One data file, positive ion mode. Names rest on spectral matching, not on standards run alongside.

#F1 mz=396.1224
top: 106.0652 [C7H8N+]. high: 160.0428 [C6H10NO2S+], 245.0590 [C9H13N2O4S+]. mid: 79.0544 [C6H7+], 114.0372 [C5H8NS+], 189.0693, 199.0536, 307.1105 [C15H19N2O3S+ loss of C2H3NO3]. low: 128.0529, 174.0585, 263.0691, 361.0856 [C17H17N2O5S+ loss of H2O + NH3].
Call: Likely formula C17H21N3O6S ([M+H]+, ion C17H22N3O6S+). Class: Carboxylic acids and derivatives. Estimated probability 0.99. Eluted at 642 s.
Candidates for C17H21N3O6S [M+H]+, with the chance of each: CC1(C)SC(C(NC(=O)C(N)c2ccccc2)C(=O)O)N(C=O)C1C(=O)O, p=0.20 | CC1(C)SC(C(NC(=O)C(NC=O)c2ccccc2)C(=O)O)NC1C(=O)O (in silico), p=0.06 | something else, p=0.74

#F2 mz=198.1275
top: 198.1278 [C14H16N+ (precursor)]. high: 142.0652 [C10H8N+ loss of C4H8], 160.0758. low: 156.0810 [C11H10N+ loss of C3H6], 183.1042.
Call: Ion formula C14H16N+; adduct and structure open. Estimated probability 0.99. Eluted at 593 s.

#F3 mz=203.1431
top: 117.0699 [C9H9+ loss of C5H10O], 203.1432 [C14H19O+ (precursor)]. high: 91.0542 [C7H7+], 105.0699 [C8H9+ loss of C6H10O], 119.0856 [C9H11+ loss of C5H8O], 131.0856 [C10H11+ loss of C4H8O], 133.1012 [C10H13+ loss of C4H6O], 143.0856 [C11H11+ loss of C3H8O], 147.1168 [C11H15+ loss of C3H4O], 159.1170 [C12H15+ loss of C2H4O], 175.1482 [C13H19+ loss of CO], 185.1326 [C14H17+ loss of H2O]. mid: 79.0544 [C6H7+], 81.0700 [C6H9+], 93.0699 [C7H9+], 95.0855 [C7H11+], 107.0855 [C8H11+ loss of C6H8O], 109.1012 [C8H13+ loss of C6H6O], 128.0621, 129.0699 [C10H9+ loss of C4H10O], 142.0780, 145.1011 [C11H13+ loss of C3H6O], 147.0804 [C10H11O+ loss of C4H8], 157.1013 [C12H13+ loss of C2H6O], 161.1329 [C12H17+ loss of C2H2O], 170.1090, 173.1325 [C13H17+ loss of CH2O], 175.1121 [C12H15O+ loss of C2H4].
Call: Ion formula C14H19O+; adduct and structure open. Estimated probability 1.00. Eluted at 637 s.

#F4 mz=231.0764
top: 157.0762 [C10H9N2+ loss of C2H2O3], 185.0710 [C11H9N2O+ loss of CH2O2], 231.0766 [C12H11N2O3+ (precursor)]. mid: 187.0866 [C11H11N2O+ loss of CO2]. low: 213.0665.
Call: Likely formula C12H10N2O3 ([M+H]+, ion C12H11N2O3+). Estimated probability 0.85. Eluted at 626 s.
Candidates for C12H10N2O3 [M+H]+, with the chance of each: O=C1NC(C(=O)O)Cc2c[nH]c3cccc1c23, p=0.09 | O=C1NC(C(=O)O)Cc2c1[nH]c1ccccc21, p=0.09 | something else, p=0.82

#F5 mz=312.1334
top: 295.1073 [C17H15N2O3+ loss of NH3], 312.1337 [C17H18N3O3+ (precursor)]. high: 156.0809 [C11H10N+]. mid: 146.0601 [C9H8NO+], 168.0808 [C12H10N+], 188.0707 [C11H10NO2+], 194.0965 [C14H12N+]. low: 108.0444, 129.0699 [C10H9+], 144.0807, 170.0967 [C12H12N+], 180.0809 [C13H10N+], 222.0920, 223.0869 [C14H11N2O+ loss of C3H7NO2], 223.1225, 241.0971, 249.1019, 266.1289 [C16H16N3O+ loss of CH2O2], 269.1279.
Call: Likely formula C17H17N3O3 ([M+H]+, ion C17H18N3O3+). Estimated probability 0.80. Eluted at 594 s.

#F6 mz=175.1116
top: 175.1118 [C12H15O+ (precursor)]. high: 133.0648 [C9H9O+ loss of C3H6], 157.1013 [C12H13+ loss of H2O]. mid: 91.0542 [C7H7+ loss of C5H8O], 105.0699 [C8H9+ loss of C4H6O], 119.0491 [C8H7O+ loss of C4H8], 121.0648 [C8H9O+ loss of C4H6], 137.0597. low: 79.0544, 81.0700 [C6H9+ loss of C6H6O], 117.0698 [C9H9+ loss of C3H6O], 119.0855 [C9H11+ loss of C3H4O], 129.0698 [C10H9+ loss of C2H6O], 133.1010 [C10H13+ loss of C2H2O], 142.0777 [C11H10+•], 147.0806 [C10H11O+ loss of C2H4], 147.1168 [C11H15+ loss of CO], 160.0883 [C11H12O+•].
Call: Ion formula C12H15O+; adduct and structure open. Estimated probability 1.00. Eluted at 641 s.

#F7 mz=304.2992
top: 91.0542 [C7H7+], 304.2993 [C21H38N+ (precursor)]. high: 212.2373 [C14H30N+ loss of C7H8].
Call: Ion formula C21H38N+; adduct and structure open. Class: Benzene and substituted derivatives. Estimated probability 1.00. Eluted at 615 s.

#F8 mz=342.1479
top: 183.0587 [C8H11N2OS+], 325.1213 [C15H21N2O4S+ loss of NH3]. high: 342.1481 [C15H24N3O4S+ (precursor)]. mid: 86.0059 [C3H4NS+], 98.0600 [C5H8NO+], 108.0443 [C6H6NO+], 140.0528 [C7H10NS+], 172.0791 [C8H14NOS+], 279.1155 [C14H19N2O2S+ loss of CH5NO2], 296.1418 [C14H22N3O2S+ loss of CH2O2]. low: 86.0965 [C5H12N+], 125.0709.
Call: Likely formula C15H23N3O4S ([M+H]+, ion C15H24N3O4S+). Class: Carboxylic acids and derivatives. Estimated probability 0.98. Eluted at 587 s.

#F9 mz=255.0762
top: 227.0816 [C13H11N2O2+ loss of CO], 255.0762 [C14H11N2O3+ (precursor)]. high: 181.0759 [C12H9N2+ loss of C2H2O3]. low: 209.0708 [C13H9N2O+ loss of CH2O2].
Call: Likely formula C14H10N2O3 ([M+H]+, ion C14H11N2O3+). Estimated probability 1.00. Eluted at 634 s.
Candidates for C14H10N2O3 [M+H]+, with the chance of each: 9H-Pyrido(3,4-b)indole-3-carboxylic acid, 1-acetyl-, CC(=O)c1nc(C(=O)O)cc2c1[nH]c1ccccc12, p=0.15 | O=C(O)c1cc2c([nH]c3ccccc32)c(C=CO)n1 (in silico), p=0.05 | 5-methyl-4-oxo-1H-1,10-phenanthroline-2-carboxylic acid, Cc1cc2cccnc2c2[nH]c(C(=O)O)cc(=O)c12, p=0.03 | something else, p=0.77

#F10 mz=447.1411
top: 447.1413 [C24H24NaO7+ (precursor)]. high: 388.1289 [C22H21NaO5+•]. mid: 160.0427, 360.1337 [C21H21NaO4+•], 403.1516 [C23H24NaO5+ loss of CO2]. low: 85.0098, 106.0651, 114.0372, 118.0431, 136.9608, 169.1421, 243.0275, 282.3095, 359.1250 [C21H20NaO4+ loss of C3H4O3], 387.1191 [C22H20NaO5+ loss of C2H4O2], 419.1766.
Call: Likely formula C24H24O7 ([M+Na]+, ion C24H24NaO7+). Estimated probability 0.97. Eluted at 643 s.
Candidates for C24H24O7 [M+Na]+, with the chance of each: Butyrolactone I, COC(=O)C1(Cc2ccc(O)c(CC=C(C)C)c2)OC(=O)C(O)=C1c1ccc(O)cc1, p=0.12 | something else, p=0.88

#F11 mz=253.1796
top: 107.0856 [C8H11+], 135.1168 [C10H15+], 175.1482 [C13H19+ loss of C2H6O3]. high: 93.0699 [C7H9+], 95.0855 [C7H11+], 119.0856 [C9H11+], 121.1012 [C9H13+], 133.1012 [C10H13+], 235.1693 [C15H23O2+ loss of H2O]. mid: 71.0494 [C4H7O+], 79.0544 [C6H7+], 81.0701 [C6H9+], 91.0543 [C7H7+], 95.0492 [C6H7O+], 105.0699 [C8H9+], 109.1012 [C8H13+], 111.1168 [C8H15+], 113.0596 [C6H9O2+], 123.0805 [C8H11O+], 147.1169 [C11H15+], 173.1324 [C13H17+ loss of C2H8O3], 175.1126 [C12H15O+ loss of C3H10O2], 179.1067 [C11H15O2+ loss of C4H10O], 189.1639 [C14H21+ loss of CH2O2 + H2O], 217.1588 [C15H21O+ loss of 2 H2O], 253.1791 [C15H25O3+ (precursor)]. low: 139.0753 [C8H11O2+], 157.0859 [C8H13O3+ loss of C7H12].
Call: Likely formula C15H24O3 ([M+H]+, ion C15H25O3+). Estimated probability 0.77. Eluted at 594 s.

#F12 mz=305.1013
top: 167.0704 [C9H11O3+], 189.0547 [C11H9O3+], 305.1017 [C16H17O6+ (precursor)]. high: 85.0285 [C4H5O2+], 161.0599 [C10H9O2+], 187.0391 [C11H7O3+], 217.0862 [C13H13O3+ loss of C3H4O3], 219.0653 [C12H11O4+ loss of C4H6O2], 245.0807 [C14H13O4+ loss of C2H4O2], 259.0965 [C15H15O4+ loss of CH2O2]. mid: 91.0543 [C7H7+], 121.0649 [C8H9O+], 133.0646 [C9H9O+], 139.0390 [C7H7O3+], 152.0470, 185.0598 [C12H9O2+], 193.0857 [C11H13O3+], 199.0751 [C13H11O2+], 202.0626, 203.0704 [C12H11O3+], 204.0422, 231.0650 [C13H11O4+ loss of C3H6O2], 263.0918 [C14H15O5+ loss of C2H2O], 265.0706 [C13H13O6+ loss of C3H4], 273.0761 [C15H13O5+ loss of CH4O], 277.1068 [C15H17O5+ loss of CO]. low: 178.0634, 287.0916 [C16H15O5+ loss of H2O].
Call: Ion formula C16H17O6+; adduct and structure open. Estimated probability 0.97. Eluted at 622 s.

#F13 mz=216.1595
top: 86.0965 [C5H12N+], 132.1020 [C6H14NO2+ loss of C5H8O]. mid: 85.0649 [C5H9O+].
Call: Likely formula C11H21NO3 ([M+H]+, ion C11H22NO3+). Class: Carboxylic acids and derivatives. Estimated probability 1.00. Eluted at 604 s.
Candidates for C11H21NO3 [M+H]+, with the chance of each: 4-methyl-2-(3-methylbutanoylamino)pentanoic acid, CC(C)CC(=O)NC(CC(C)C)C(=O)O (in silico), p=0.05 | 4-methyl-2-(2-methylbutanoylamino)pentanoic acid, CCC(C)C(=O)NC(CC(C)C)C(=O)O, p=0.05 | something else, p=0.90

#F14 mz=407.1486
top: 307.0956 [C19H15O4+], 331.1326 [C22H19O3+ loss of C2H4O3]. high: 247.0753 [C17H11O2+], 275.0699 [C18H11O3+], 279.1012 [C18H15O3+], 357.1125 [C23H17O4+ loss of CH6O2], 375.1229 [C23H19O5+ loss of CH4O], 389.1384 [C24H21O5+ loss of H2O]. mid: 219.0803 [C16H11O+], 221.0961 [C16H13O+], 249.0908 [C17H13O2+], 263.0699 [C17H11O3+], 273.0537, 301.0492, 307.0614 [C18H11O5+], 319.0597 [C19H11O5+ loss of C5H12O], 333.0753 [C20H13O5+ loss of C4H10O], 363.1592 [C23H23O4+ loss of CO2]. low: 220.0878, 235.1115 [C17H15O+], 246.0665, 261.0898, 263.1061, 289.0851 [C19H13O3+], 291.0654, 295.0955, 313.1227, 351.0873.
Call: Likely formula C24H22O6 ([M+H]+, ion C24H23O6+). Estimated probability 0.83. Eluted at 643 s.
Candidates for C24H24O7 [M+H-H2O]+, with the chance of each: Butyrolactone I, COC(=O)C1(Cc2ccc(O)c(CC=C(C)C)c2)OC(=O)C(O)=C1c1ccc(O)cc1, p=0.12 | something else, p=0.88

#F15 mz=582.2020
top: 106.0651 [C7H8N+], 201.0659, 219.0767 [C11H11N2O3+], 306.1231, 334.1185. high: 145.0761 [C9H9N2+], 160.0428 [C6H10NO2S+], 200.0376 [C8H10NO3S+], 249.0903. mid: 87.0264 [C4H7S+], 91.0542 [C7H7+], 114.0372 [C5H8NS+], 118.0650 [C8H8N+], 146.0603 [C9H8NO+], 173.0710 [C10H9N2O+], 213.0655, 217.0638 [C8H13N2O3S+], 232.0642 [C9H14NO4S+], 245.0916, 259.0714, 278.1285, 333.0905 [C16H17N2O4S+]. low: 120.0809, 130.0651, 172.0427, 203.0820 [C11H11N2O2+], 218.0488, 263.1178.
Call: Likely formula C28H31N5O7S ([M+H]+, ion C28H32N5O7S+). Estimated probability 0.98. Eluted at 616 s.

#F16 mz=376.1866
top: 120.0808 [C8H10N+]. high: 106.0651 [C7H8N+], 141.1022 [C7H13N2O+], 160.0427, 166.0863 [C9H12NO2+], 189.1022 [C11H13N2O+], 211.1077 [C10H15N2O3+]. mid: 85.0397 [C3H5N2O+], 113.0346 [C4H5N2O2+], 113.1073 [C6H13N2+], 114.0371, 169.0971 [C8H13N2O2+], 186.0584, 217.0974 [C12H13N2O2+], 233.0743, 279.0795. low: 91.0543, 96.0807.
Call: Likely formula C19H25N3O5 ([M+H]+, ion C19H26N3O5+). Class: Carboxylic acids and derivatives. Estimated probability 0.93. Eluted at 590 s.
Candidates for C19H25N3O5 [M+H]+, with the chance of each: CC(C)CC1NC(=O)C(CC(=O)NC(Cc2ccccc2)C(=O)O)NC1=O (in silico), p=0.22 | something else, p=0.78

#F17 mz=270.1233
top: 143.0730 [C10H9N+•], 270.1234 [C15H16N3O2+ (precursor)]. high: 171.0917 [C11H11N2+ loss of C4H5NO2]. mid: 130.0651 [C9H8N+], 144.0807 [C10H10N+], 160.0757 [C10H10NO+], 197.1069 [C13H13N2+ loss of C2H3NO2], 199.0869 [C12H11N2O+ loss of C3H5NO]. low: 121.0651, 142.0655 [C10H8N+], 156.0809, 170.0834, 225.1026, 225.1596, 242.1287 [C14H16N3O+ loss of CO], 253.0977.
Call: Likely formula C15H15N3O2 ([M+H]+, ion C15H16N3O2+). Estimated probability 0.95. Eluted at 593 s.
Candidates for C15H15N3O2 [M+H]+, with the chance of each: CC1NC(=O)C2Cc3c([nH]c4ccccc34)CN2C1=O, p=0.43 | something else, p=0.57

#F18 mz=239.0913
top: 221.0811 [C12H13O4+ loss of H2O]. high: 133.0648 [C9H9O+], 193.0860 [C11H13O3+ loss of CH2O2], 239.0914 [C12H15O5+ (precursor)]. mid: 105.0699 [C8H9+], 160.0520, 161.0598 [C10H9O2+ loss of C2H6O3], 188.0468. low: 178.0625, 189.0547 [C11H9O3+ loss of CH6O2], 206.0575.
Call: Likely formula C12H14O5 ([M+H]+, ion C12H15O5+). Estimated probability 0.98. Eluted at 608 s.
Candidates for C12H14O5 [M+H]+, with the chance of each: COc1cc2c(c(O)c1OC)C(=O)OC(C)C2, p=0.17 | COc1cc2c(c(OC)c1O)C(=O)OC(C)C2 (in silico), p=0.07 | something else, p=0.76

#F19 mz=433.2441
top: 72.0811 [C4H10N+], 136.0757 [C8H10NO+]. high: 207.1129 [C11H15N2O2+], 235.1076 [C12H15N2O3+], 235.1441 [C13H19N2O2+], 334.1760 [C17H24N3O4+ loss of C5H9NO]. mid: 143.1179 [C7H15N2O+], 171.1129 [C8H15N2O2+], 171.1492 [C9H19N2O+], 199.1441 [C10H19N2O2+], 225.1600 [C12H21N2O2+], 263.1388 [C14H19N2O3+], 270.1809 [C13H24N3O3+], 289.1549 [C16H21N2O3+]. low: 91.0542, 98.0964, 119.0491, 162.0915.
Call: Likely formula C22H32N4O5 ([M+H]+, ion C22H33N4O5+). Class: Carboxylic acids and derivatives. Estimated probability 0.97. Eluted at 585 s.
Candidates for C22H32N4O5 [M+H]+, with the chance of each: CC1NC(=O)C(Cc2ccc(O)cc2)NC(=O)C(C(C)C)NC(=O)C(C(C)C)NC1=O (in silico), p=0.09 | CC1NC(=O)C(C(C)C)NC(=O)C(C(C)C)NC(=O)C(Cc2ccc(O)cc2)NC1=O (in silico), p=0.08 | something else, p=0.83

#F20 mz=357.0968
top: 223.0756 [C15H11O2+], 251.0704 [C16H11O3+]. high: 107.0492 [C7H7O+], 121.0284 [C7H5O2+], 131.0492 [C9H7O+], 159.0441 [C10H7O2+], 203.0338 [C11H7O4+], 224.0835 [C15H12O2+•], 235.0755 [C16H11O2+], 263.0701 [C17H11O3+ loss of C2H6O4], 279.0648 [C17H11O4+ loss of C2H6O3], 297.0752. mid: 147.0441 [C9H7O2+], 175.0391 [C10H7O3+], 207.0804 [C15H11O+], 219.0291 [C11H7O5+], 225.0911 [C15H13O2+], 252.0779 [C16H12O3+•], 253.0857. low: 187.0388 [C11H7O3+], 189.0547 [C11H9O3+], 217.0483, 218.0726, 233.0606 [C16H9O2+], 234.0672, 236.0840, 307.0586, 325.0706.
Call: [M+H]+ of Butyrolactone II (C19H16O7); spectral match. c1cc(C2=C(O)C(=O)OC2(Cc2ccc(O)cc2)C(=O)OC)ccc1O Could also be COC(=O)C1(Cc2ccc(O)cc2)OC(=O)C(=O)C1c1ccc(O)cc1. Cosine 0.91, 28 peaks. Eluted at 580 s.

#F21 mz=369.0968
top: 207.0806 [C15H11O+], 235.0754 [C16H11O2+], 263.0701 [C17H11O3+]. high: 120.0569 [C8H8O+•], 219.0808 [C16H11O+], 237.0907 [C16H13O2+], 253.0858 [C16H13O3+], 281.0805 [C17H13O4+ loss of C3H4O3], 291.0647 [C18H11O4+ loss of C2H6O3], 309.0750 [C18H13O5+ loss of C2H4O2]. mid: 91.0543 [C7H7+], 107.0491 [C7H7O+], 121.0284 [C7H5O2+], 121.0649 [C8H9O+], 131.0493 [C9H7O+], 179.0856 [C14H11+], 181.0650 [C13H9O+], 189.0694 [C15H9+], 191.0857 [C15H11+], 221.0598 [C15H9O2+], 225.0909 [C15H13O2+], 236.0838, 247.0756 [C17H11O2+], 264.0779, 265.0859 [C17H13O3+], 293.0802 [C18H13O4+ loss of C2H4O3], 323.0907 [C19H15O5+ loss of CH2O2], 337.0711 [C19H13O6+ loss of CH4O].
Call: Ion formula C20H17O7+; adduct and structure open. Estimated probability 1.00. Eluted at 643 s.

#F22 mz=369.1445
top: 337.1181 [C19H17N2O4+ loss of CH4O]. mid: 104.0494 [C7H6N+], 157.0762 [C10H9N2+], 161.0597 [C10H9O2+], 309.1226 [C18H17N2O3+ loss of C2H4O2], 369.1459 [C20H21N2O5+ (precursor)]. low: 179.0701 [C10H11O3+], 189.0546 [C11H9O3+], 281.1283.
Call: Likely formula C20H20N2O5 ([M+H]+, ion C20H21N2O5+). Estimated probability 0.96. Eluted at 589 s.

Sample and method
Species: Ampelomyces
Mass spectrometer: Q Exactive
Study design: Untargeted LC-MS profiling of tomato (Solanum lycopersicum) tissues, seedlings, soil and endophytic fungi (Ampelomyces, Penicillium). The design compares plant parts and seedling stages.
Material: fungal Filtrate
Method: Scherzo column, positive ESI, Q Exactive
Extract: methanol-water (1:1)
Time: 1 month
Study: Tomato Endophyte Positive Mode
